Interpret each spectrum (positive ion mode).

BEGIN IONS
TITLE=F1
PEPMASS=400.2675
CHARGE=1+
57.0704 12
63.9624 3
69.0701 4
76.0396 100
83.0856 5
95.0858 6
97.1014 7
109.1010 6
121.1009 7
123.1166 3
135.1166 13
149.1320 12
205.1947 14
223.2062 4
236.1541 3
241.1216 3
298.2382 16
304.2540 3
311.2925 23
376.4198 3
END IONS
Ion C21H38NO6+, likely [M+H]+ of C21H37NO6; structure open. Eluted at 23.2 min.
Assigned peaks: 57.0704 C4H9+; 69.0701 C5H9+; 76.0396 C2H6NO2+; 83.0856 C6H11+; 95.0858 C7H11+; 97.1014 C7H13+; 109.1010 C8H13+; 121.1009 C9H13+; 135.1166 C10H15+; 149.1320 C11H17+; 205.1947 C15H25+; 223.2062 C15H27O+; 298.2382 C17H32NO3+

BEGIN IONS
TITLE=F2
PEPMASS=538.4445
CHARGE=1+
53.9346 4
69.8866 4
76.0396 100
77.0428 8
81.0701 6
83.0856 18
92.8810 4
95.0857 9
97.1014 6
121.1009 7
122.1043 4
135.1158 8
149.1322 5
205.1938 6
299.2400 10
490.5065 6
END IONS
Ion C32H60NO5+, likely [M+H]+ of C32H59NO5; structure open. Eluted at 23.2 min.
Assigned peaks: 76.0396 C2H6NO2+; 81.0701 C6H9+; 83.0856 C6H11+; 95.0857 C7H11+; 97.1014 C7H13+; 121.1009 C9H13+; 135.1158 C10H15+; 149.1322 C11H17+

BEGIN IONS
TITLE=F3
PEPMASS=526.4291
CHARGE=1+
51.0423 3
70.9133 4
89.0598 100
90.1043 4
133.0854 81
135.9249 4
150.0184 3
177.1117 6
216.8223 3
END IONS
Ion C27H60NO8+, likely [M+NH4]+ of C27H56O8; structure open. Eluted at 23.2 min.
Chance of each structure for C27H56O8 [M+NH4]+: CCCCCCCCCCCCCOCCOCCOCCOCCOCCOCCOCCO, p=0.19; CCCCCCCCCCCC(C)OCCOCCOCCOCCOCCOCCOCCO (in silico), p=0.10; none of these, p=0.71

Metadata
Source: Vibrio lentus
MS platform: Q Exactive Plus
Preparation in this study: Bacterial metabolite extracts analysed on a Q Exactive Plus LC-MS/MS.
Material: bacterial metabolite extract
Setting: Wadden Sea isolate
Data set: microbeMASST submission MPI Bremen
